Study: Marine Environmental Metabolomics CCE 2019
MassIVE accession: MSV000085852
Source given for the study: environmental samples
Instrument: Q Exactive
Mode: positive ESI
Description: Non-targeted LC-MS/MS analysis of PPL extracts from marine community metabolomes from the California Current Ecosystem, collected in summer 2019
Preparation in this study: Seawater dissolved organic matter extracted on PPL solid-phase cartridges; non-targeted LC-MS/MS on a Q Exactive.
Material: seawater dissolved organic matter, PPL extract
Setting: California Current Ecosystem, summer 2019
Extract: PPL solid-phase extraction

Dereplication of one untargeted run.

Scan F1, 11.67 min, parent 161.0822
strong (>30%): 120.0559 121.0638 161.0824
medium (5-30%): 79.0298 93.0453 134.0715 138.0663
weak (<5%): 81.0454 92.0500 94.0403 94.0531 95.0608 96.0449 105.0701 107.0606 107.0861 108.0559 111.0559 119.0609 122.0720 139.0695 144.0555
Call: The ion is C8H9N4+. Estimated probability 1.00.
Peak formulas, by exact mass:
m/z 79.0298 C4H3N2+ (C4H6N2 lost)
m/z 93.0453 C5H5N2+ (C3H4N2 lost)
m/z 119.0609 C7H7N2+ (CH2N2 lost)
m/z 120.0559 C6H6N3+ (C2H3N lost)
m/z 121.0638 C6H7N3+•
m/z 134.0715 C7H8N3+ (HCN lost)
m/z 161.0824 C8H9N4+ precursor

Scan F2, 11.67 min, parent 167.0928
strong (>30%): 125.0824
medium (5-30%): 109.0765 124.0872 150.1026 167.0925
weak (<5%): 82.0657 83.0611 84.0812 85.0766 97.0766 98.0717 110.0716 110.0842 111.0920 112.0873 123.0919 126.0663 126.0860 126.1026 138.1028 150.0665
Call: Likely formula C7H10N4O ([M+H]+, ion C7H11N4O+). Class: Organonitrogen compounds. Estimated probability 0.94.
Structure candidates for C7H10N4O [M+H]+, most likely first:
CC(=O)Nc1nc(C)nc(C)n1 (in silico) 0.06
CC(=O)Nc1nnc(C)c(C)n1 (in silico) 0.05
N-[6-(methylamino)pyrimidin-4-yl]acetamide, CNc1cc(NC(C)=O)ncn1 0.04
other 0.85
Peak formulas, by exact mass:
m/z 109.0765 C6H9N2+ (CH2N2O lost)
m/z 124.0872 C6H10N3+ (HNCO lost)
m/z 125.0824 C5H9N4+ (C2H2O lost)
m/z 167.0925 C7H11N4O+ precursor

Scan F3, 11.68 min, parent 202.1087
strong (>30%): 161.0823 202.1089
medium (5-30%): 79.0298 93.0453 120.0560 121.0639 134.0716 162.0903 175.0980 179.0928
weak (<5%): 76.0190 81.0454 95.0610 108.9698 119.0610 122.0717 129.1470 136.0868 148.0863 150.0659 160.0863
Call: The ion is C10H12N5+. Estimated probability 0.99.
Peak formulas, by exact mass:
m/z 79.0298 C4H3N2+ (C6H9N3 lost)
m/z 93.0453 C5H5N2+ (C5H7N3 lost)
m/z 120.0560 C6H6N3+ (C4H6N2 lost)
m/z 134.0716 C7H8N3+ (C3H4N2 lost)
m/z 161.0823 C8H9N4+ (C2H3N lost)
m/z 175.0980 C9H11N4+ (HCN lost)
m/z 202.1089 C10H12N5+ precursor

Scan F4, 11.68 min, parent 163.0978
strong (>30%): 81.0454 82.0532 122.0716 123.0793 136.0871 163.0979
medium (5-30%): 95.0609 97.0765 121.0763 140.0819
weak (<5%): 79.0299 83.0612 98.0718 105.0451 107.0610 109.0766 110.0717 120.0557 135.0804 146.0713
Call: The ion is C8H11N4+. Estimated probability 1.00.
Peak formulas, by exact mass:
m/z 81.0454 C4H5N2+ (C4H6N2 lost)
m/z 95.0609 C5H7N2+ (C3H4N2 lost)
m/z 97.0765 C5H9N2+ (C3H2N2 lost)
m/z 121.0763 C7H9N2+ (CH2N2 lost)
m/z 122.0716 C6H8N3+ (C2H3N lost)
m/z 123.0793 C6H9N3+•
m/z 136.0871 C7H10N3+ (HCN lost)
m/z 163.0979 C8H11N4+ precursor

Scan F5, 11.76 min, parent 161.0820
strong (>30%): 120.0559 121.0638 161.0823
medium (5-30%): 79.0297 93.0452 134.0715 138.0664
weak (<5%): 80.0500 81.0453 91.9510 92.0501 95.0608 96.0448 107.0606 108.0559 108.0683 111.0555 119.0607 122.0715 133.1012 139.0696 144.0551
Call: The ion is C8H9N4+. Estimated probability 1.00.
Peak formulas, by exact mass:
m/z 79.0297 C4H3N2+ (C4H6N2 lost)
m/z 93.0452 C5H5N2+ (C3H4N2 lost)
m/z 107.0606 C6H7N2+ (C2H2N2 lost)
m/z 119.0607 C7H7N2+ (CH2N2 lost)
m/z 120.0559 C6H6N3+ (C2H3N lost)
m/z 121.0638 C6H7N3+•
m/z 134.0715 C7H8N3+ (HCN lost)
m/z 161.0823 C8H9N4+ precursor

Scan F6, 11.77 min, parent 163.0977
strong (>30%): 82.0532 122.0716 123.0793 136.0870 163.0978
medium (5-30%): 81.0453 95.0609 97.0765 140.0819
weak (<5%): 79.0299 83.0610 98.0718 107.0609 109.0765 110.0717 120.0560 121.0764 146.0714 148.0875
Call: The ion is C8H11N4+. Estimated probability 1.00.
Peak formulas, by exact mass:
m/z 81.0453 C4H5N2+ (C4H6N2 lost)
m/z 95.0609 C5H7N2+ (C3H4N2 lost)
m/z 97.0765 C5H9N2+ (C3H2N2 lost)
m/z 121.0764 C7H9N2+ (CH2N2 lost)
m/z 122.0716 C6H8N3+ (C2H3N lost)
m/z 123.0793 C6H9N3+•
m/z 136.0870 C7H10N3+ (HCN lost)
m/z 163.0978 C8H11N4+ precursor

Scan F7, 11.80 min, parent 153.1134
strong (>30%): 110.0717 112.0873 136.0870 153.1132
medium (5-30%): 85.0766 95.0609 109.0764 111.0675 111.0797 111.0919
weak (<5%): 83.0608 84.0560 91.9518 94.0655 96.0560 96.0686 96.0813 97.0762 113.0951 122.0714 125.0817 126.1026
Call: The ion is C7H13N4+. Estimated probability 1.00.
Peak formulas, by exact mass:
m/z 85.0766 C4H9N2+ (C3H4N2 lost)
m/z 95.0609 C5H7N2+ (C2H6N2 lost)
m/z 109.0764 C6H9N2+ (CH4N2 lost)
m/z 110.0717 C5H8N3+ (C2H5N lost)
m/z 111.0675 C4H7N4+ (C3H6 lost)
m/z 111.0919 C6H11N2+ (CH2N2 lost)
m/z 112.0873 C5H10N3+ (C2H3N lost)
m/z 126.1026 C6H12N3+ (HCN lost)
m/z 136.0870 C7H10N3+ (NH3 lost)
m/z 153.1132 C7H13N4+ precursor

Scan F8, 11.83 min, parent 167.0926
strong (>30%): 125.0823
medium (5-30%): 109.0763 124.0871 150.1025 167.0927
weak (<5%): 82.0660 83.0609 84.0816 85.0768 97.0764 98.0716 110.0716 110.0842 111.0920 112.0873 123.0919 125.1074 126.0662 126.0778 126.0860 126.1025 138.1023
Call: Likely formula C7H10N4O ([M+H]+, ion C7H11N4O+). Estimated probability 0.90.
Structure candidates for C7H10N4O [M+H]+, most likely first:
CC(=O)Nc1nc(C)nc(C)n1 (in silico) 0.09
CC(=O)Nc1nnc(C)c(C)n1 (in silico) 0.05
N-(4-amino-2-methylpyrimidin-5-yl)acetamide, CC(=O)Nc1cnc(C)nc1N 0.04
other 0.82
Peak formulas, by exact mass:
m/z 109.0763 C6H9N2+ (CH2N2O lost)
m/z 124.0871 C6H10N3+ (HNCO lost)
m/z 125.0823 C5H9N4+ (C2H2O lost)
m/z 167.0927 C7H11N4O+ precursor

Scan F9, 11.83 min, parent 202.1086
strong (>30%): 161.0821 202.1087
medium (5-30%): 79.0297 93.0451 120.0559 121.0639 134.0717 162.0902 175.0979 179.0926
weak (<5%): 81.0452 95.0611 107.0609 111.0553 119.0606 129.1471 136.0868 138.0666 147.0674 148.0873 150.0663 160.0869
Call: The ion is C10H12N5+. Estimated probability 0.99.
Peak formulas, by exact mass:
m/z 79.0297 C4H3N2+ (C6H9N3 lost)
m/z 93.0451 C5H5N2+ (C5H7N3 lost)
m/z 120.0559 C6H6N3+ (C4H6N2 lost)
m/z 134.0717 C7H8N3+ (C3H4N2 lost)
m/z 161.0821 C8H9N4+ (C2H3N lost)
m/z 175.0979 C9H11N4+ (HCN lost)
m/z 202.1087 C10H12N5+ precursor

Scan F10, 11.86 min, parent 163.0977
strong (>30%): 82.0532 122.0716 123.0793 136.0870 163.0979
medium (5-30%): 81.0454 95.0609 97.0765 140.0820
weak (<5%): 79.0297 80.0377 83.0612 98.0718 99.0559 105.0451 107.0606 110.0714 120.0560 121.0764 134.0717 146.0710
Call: The ion is C8H11N4+. Estimated probability 1.00.
Peak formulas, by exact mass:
m/z 81.0454 C4H5N2+ (C4H6N2 lost)
m/z 95.0609 C5H7N2+ (C3H4N2 lost)
m/z 97.0765 C5H9N2+ (C3H2N2 lost)
m/z 121.0764 C7H9N2+ (CH2N2 lost)
m/z 122.0716 C6H8N3+ (C2H3N lost)
m/z 123.0793 C6H9N3+•
m/z 136.0870 C7H10N3+ (HCN lost)
m/z 163.0979 C8H11N4+ precursor

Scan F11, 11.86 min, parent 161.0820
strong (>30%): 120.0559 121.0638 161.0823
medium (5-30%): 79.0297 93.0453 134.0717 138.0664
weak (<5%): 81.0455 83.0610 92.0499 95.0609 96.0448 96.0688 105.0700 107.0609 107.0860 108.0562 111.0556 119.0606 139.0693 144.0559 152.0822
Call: The ion is C8H9N4+. Estimated probability 1.00.
Peak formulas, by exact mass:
m/z 79.0297 C4H3N2+ (C4H6N2 lost)
m/z 93.0453 C5H5N2+ (C3H4N2 lost)
m/z 120.0559 C6H6N3+ (C2H3N lost)
m/z 121.0638 C6H7N3+•
m/z 134.0717 C7H8N3+ (HCN lost)
m/z 161.0823 C8H9N4+ precursor

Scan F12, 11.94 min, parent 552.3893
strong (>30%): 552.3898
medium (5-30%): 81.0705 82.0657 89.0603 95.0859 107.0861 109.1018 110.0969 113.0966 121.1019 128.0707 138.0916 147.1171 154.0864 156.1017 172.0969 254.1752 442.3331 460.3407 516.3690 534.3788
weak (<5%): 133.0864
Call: Tentative composition C31H54NO7+. Estimated probability 0.84.
Peak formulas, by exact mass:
m/z 81.0705 C6H9+
m/z 82.0657 C5H8N+
m/z 95.0859 C7H11+
m/z 107.0861 C8H11+
m/z 109.1018 C8H13+
m/z 110.0969 C7H12N+
m/z 113.0966 C7H13O+
m/z 121.1019 C9H13+
m/z 128.0707 C6H10NO2+
m/z 138.0916 C8H12NO+
m/z 147.1171 C11H15+
m/z 154.0864 C8H12NO2+
m/z 156.1017 C8H14NO2+
m/z 172.0969 C8H14NO3+
m/z 254.1752 C14H24NO3+
m/z 442.3331 C28H44NO3+ (C3H10O4 lost)
m/z 516.3690 C31H50NO5+ (2 H2O lost)
m/z 534.3788 C31H52NO6+ (H2O lost)
m/z 552.3898 C31H54NO7+ precursor

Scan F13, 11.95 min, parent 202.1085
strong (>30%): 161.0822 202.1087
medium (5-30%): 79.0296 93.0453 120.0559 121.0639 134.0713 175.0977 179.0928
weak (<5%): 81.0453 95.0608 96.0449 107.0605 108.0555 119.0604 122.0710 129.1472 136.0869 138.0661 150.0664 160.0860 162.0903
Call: The ion is C10H12N5+. Estimated probability 0.99.
Peak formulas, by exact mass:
m/z 79.0296 C4H3N2+ (C6H9N3 lost)
m/z 93.0453 C5H5N2+ (C5H7N3 lost)
m/z 120.0559 C6H6N3+ (C4H6N2 lost)
m/z 134.0713 C7H8N3+ (C3H4N2 lost)
m/z 161.0822 C8H9N4+ (C2H3N lost)
m/z 175.0977 C9H11N4+ (HCN lost)
m/z 202.1087 C10H12N5+ precursor

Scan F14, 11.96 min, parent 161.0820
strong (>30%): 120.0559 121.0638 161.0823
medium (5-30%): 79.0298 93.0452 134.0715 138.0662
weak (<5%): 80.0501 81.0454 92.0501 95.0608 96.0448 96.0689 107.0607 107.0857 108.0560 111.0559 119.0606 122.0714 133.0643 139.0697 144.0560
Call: The ion is C8H9N4+. Estimated probability 1.00.
Peak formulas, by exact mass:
m/z 79.0298 C4H3N2+ (C4H6N2 lost)
m/z 93.0452 C5H5N2+ (C3H4N2 lost)
m/z 107.0607 C6H7N2+ (C2H2N2 lost)
m/z 119.0606 C7H7N2+ (CH2N2 lost)
m/z 120.0559 C6H6N3+ (C2H3N lost)
m/z 121.0638 C6H7N3+•
m/z 134.0715 C7H8N3+ (HCN lost)
m/z 161.0823 C8H9N4+ precursor

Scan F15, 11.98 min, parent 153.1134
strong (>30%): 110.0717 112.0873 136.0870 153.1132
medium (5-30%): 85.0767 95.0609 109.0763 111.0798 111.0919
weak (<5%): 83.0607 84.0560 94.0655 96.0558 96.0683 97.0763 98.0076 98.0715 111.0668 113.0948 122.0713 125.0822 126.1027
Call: The ion is C7H13N4+. Estimated probability 1.00.
Peak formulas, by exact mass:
m/z 85.0767 C4H9N2+ (C3H4N2 lost)
m/z 95.0609 C5H7N2+ (C2H6N2 lost)
m/z 109.0763 C6H9N2+ (CH4N2 lost)
m/z 110.0717 C5H8N3+ (C2H5N lost)
m/z 111.0919 C6H11N2+ (CH2N2 lost)
m/z 112.0873 C5H10N3+ (C2H3N lost)
m/z 126.1027 C6H12N3+ (HCN lost)
m/z 136.0870 C7H10N3+ (NH3 lost)
m/z 153.1132 C7H13N4+ precursor

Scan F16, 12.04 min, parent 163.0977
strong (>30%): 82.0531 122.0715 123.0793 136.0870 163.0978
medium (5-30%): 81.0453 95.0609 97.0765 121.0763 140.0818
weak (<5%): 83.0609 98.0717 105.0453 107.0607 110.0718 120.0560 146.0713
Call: The ion is C8H11N4+. Estimated probability 1.00.
Peak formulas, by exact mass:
m/z 81.0453 C4H5N2+ (C4H6N2 lost)
m/z 95.0609 C5H7N2+ (C3H4N2 lost)
m/z 97.0765 C5H9N2+ (C3H2N2 lost)
m/z 121.0763 C7H9N2+ (CH2N2 lost)
m/z 122.0715 C6H8N3+ (C2H3N lost)
m/z 123.0793 C6H9N3+•
m/z 136.0870 C7H10N3+ (HCN lost)
m/z 163.0978 C8H11N4+ precursor

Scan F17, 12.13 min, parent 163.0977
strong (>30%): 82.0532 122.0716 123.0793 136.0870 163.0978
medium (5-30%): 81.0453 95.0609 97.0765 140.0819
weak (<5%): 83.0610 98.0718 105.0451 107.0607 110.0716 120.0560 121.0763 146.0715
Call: The ion is C8H11N4+. Estimated probability 1.00.
Peak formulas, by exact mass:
m/z 81.0453 C4H5N2+ (C4H6N2 lost)
m/z 95.0609 C5H7N2+ (C3H4N2 lost)
m/z 97.0765 C5H9N2+ (C3H2N2 lost)
m/z 121.0763 C7H9N2+ (CH2N2 lost)
m/z 122.0716 C6H8N3+ (C2H3N lost)
m/z 123.0793 C6H9N3+•
m/z 136.0870 C7H10N3+ (HCN lost)
m/z 163.0978 C8H11N4+ precursor

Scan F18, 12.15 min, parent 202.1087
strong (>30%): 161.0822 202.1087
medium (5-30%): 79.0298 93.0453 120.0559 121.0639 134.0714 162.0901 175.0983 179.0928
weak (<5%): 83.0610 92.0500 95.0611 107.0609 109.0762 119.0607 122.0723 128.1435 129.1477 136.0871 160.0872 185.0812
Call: The ion is C10H12N5+. Estimated probability 0.99.
Peak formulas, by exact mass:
m/z 79.0298 C4H3N2+ (C6H9N3 lost)
m/z 93.0453 C5H5N2+ (C5H7N3 lost)
m/z 119.0607 C7H7N2+ (C3H5N3 lost)
m/z 120.0559 C6H6N3+ (C4H6N2 lost)
m/z 134.0714 C7H8N3+ (C3H4N2 lost)
m/z 136.0871 C7H10N3+ (C3H2N2 lost)
m/z 161.0822 C8H9N4+ (C2H3N lost)
m/z 175.0983 C9H11N4+ (HCN lost)
m/z 202.1087 C10H12N5+ precursor

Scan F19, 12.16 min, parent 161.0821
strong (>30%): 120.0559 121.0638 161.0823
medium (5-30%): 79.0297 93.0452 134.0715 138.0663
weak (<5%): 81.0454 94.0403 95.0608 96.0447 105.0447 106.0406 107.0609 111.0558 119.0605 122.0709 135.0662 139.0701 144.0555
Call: The ion is C8H9N4+. Estimated probability 1.00.
Peak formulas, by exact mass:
m/z 79.0297 C4H3N2+ (C4H6N2 lost)
m/z 93.0452 C5H5N2+ (C3H4N2 lost)
m/z 95.0608 C5H7N2+ (C3H2N2 lost)
m/z 107.0609 C6H7N2+ (C2H2N2 lost)
m/z 119.0605 C7H7N2+ (CH2N2 lost)
m/z 120.0559 C6H6N3+ (C2H3N lost)
m/z 121.0638 C6H7N3+•
m/z 134.0715 C7H8N3+ (HCN lost)
m/z 161.0823 C8H9N4+ precursor

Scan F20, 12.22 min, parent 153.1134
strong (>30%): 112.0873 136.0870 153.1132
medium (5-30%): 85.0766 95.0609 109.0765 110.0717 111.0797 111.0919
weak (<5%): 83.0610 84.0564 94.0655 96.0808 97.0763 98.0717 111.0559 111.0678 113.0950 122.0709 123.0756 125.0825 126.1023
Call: The ion is C7H13N4+. Estimated probability 1.00.
Peak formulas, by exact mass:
m/z 83.0610 C4H7N2+ (C3H6N2 lost)
m/z 85.0766 C4H9N2+ (C3H4N2 lost)
m/z 95.0609 C5H7N2+ (C2H6N2 lost)
m/z 109.0765 C6H9N2+ (CH4N2 lost)
m/z 110.0717 C5H8N3+ (C2H5N lost)
m/z 111.0678 C4H7N4+ (C3H6 lost)
m/z 111.0919 C6H11N2+ (CH2N2 lost)
m/z 112.0873 C5H10N3+ (C2H3N lost)
m/z 126.1023 C6H12N3+ (HCN lost)
m/z 136.0870 C7H10N3+ (NH3 lost)
m/z 153.1132 C7H13N4+ precursor

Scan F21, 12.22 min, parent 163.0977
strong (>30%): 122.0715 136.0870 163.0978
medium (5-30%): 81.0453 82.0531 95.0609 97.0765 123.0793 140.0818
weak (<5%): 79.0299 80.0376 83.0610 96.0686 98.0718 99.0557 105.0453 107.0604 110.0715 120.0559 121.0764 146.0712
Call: The ion is C8H11N4+. Estimated probability 1.00.
Peak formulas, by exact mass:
m/z 81.0453 C4H5N2+ (C4H6N2 lost)
m/z 95.0609 C5H7N2+ (C3H4N2 lost)
m/z 97.0765 C5H9N2+ (C3H2N2 lost)
m/z 121.0764 C7H9N2+ (CH2N2 lost)
m/z 122.0715 C6H8N3+ (C2H3N lost)
m/z 123.0793 C6H9N3+•
m/z 136.0870 C7H10N3+ (HCN lost)
m/z 163.0978 C8H11N4+ precursor

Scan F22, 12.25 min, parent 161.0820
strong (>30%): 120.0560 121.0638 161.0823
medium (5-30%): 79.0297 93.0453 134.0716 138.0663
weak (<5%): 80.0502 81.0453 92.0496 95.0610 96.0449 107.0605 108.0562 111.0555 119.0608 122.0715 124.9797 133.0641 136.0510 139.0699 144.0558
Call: The ion is C8H9N4+. Estimated probability 1.00.
Peak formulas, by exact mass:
m/z 79.0297 C4H3N2+ (C4H6N2 lost)
m/z 93.0453 C5H5N2+ (C3H4N2 lost)
m/z 107.0605 C6H7N2+ (C2H2N2 lost)
m/z 119.0608 C7H7N2+ (CH2N2 lost)
m/z 120.0560 C6H6N3+ (C2H3N lost)
m/z 121.0638 C6H7N3+•
m/z 134.0716 C7H8N3+ (HCN lost)
m/z 161.0823 C8H9N4+ precursor

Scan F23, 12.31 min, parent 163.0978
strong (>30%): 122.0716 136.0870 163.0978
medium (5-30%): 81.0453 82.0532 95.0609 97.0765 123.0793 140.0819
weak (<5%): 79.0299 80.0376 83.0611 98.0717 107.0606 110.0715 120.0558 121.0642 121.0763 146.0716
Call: The ion is C8H11N4+. Estimated probability 1.00.
Peak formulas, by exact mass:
m/z 81.0453 C4H5N2+ (C4H6N2 lost)
m/z 95.0609 C5H7N2+ (C3H4N2 lost)
m/z 97.0765 C5H9N2+ (C3H2N2 lost)
m/z 121.0763 C7H9N2+ (CH2N2 lost)
m/z 122.0716 C6H8N3+ (C2H3N lost)
m/z 123.0793 C6H9N3+•
m/z 136.0870 C7H10N3+ (HCN lost)
m/z 163.0978 C8H11N4+ precursor

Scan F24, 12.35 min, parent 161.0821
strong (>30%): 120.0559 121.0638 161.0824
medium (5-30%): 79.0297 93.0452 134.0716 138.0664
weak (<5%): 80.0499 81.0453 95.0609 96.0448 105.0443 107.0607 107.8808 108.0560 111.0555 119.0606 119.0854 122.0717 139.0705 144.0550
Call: The ion is C8H9N4+. Estimated probability 1.00.
Peak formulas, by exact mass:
m/z 79.0297 C4H3N2+ (C4H6N2 lost)
m/z 93.0452 C5H5N2+ (C3H4N2 lost)
m/z 95.0609 C5H7N2+ (C3H2N2 lost)
m/z 107.0607 C6H7N2+ (C2H2N2 lost)
m/z 119.0606 C7H7N2+ (CH2N2 lost)
m/z 120.0559 C6H6N3+ (C2H3N lost)
m/z 121.0638 C6H7N3+•
m/z 134.0716 C7H8N3+ (HCN lost)
m/z 161.0824 C8H9N4+ precursor

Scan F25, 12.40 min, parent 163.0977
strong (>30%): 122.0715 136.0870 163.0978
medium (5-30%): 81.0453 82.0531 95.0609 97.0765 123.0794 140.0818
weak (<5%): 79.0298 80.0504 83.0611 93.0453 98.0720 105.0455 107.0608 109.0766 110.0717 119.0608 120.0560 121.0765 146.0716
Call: The ion is C8H11N4+. Estimated probability 1.00.
Peak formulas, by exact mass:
m/z 81.0453 C4H5N2+ (C4H6N2 lost)
m/z 95.0609 C5H7N2+ (C3H4N2 lost)
m/z 97.0765 C5H9N2+ (C3H2N2 lost)
m/z 121.0765 C7H9N2+ (CH2N2 lost)
m/z 122.0715 C6H8N3+ (C2H3N lost)
m/z 123.0794 C6H9N3+•
m/z 136.0870 C7H10N3+ (HCN lost)
m/z 163.0978 C8H11N4+ precursor
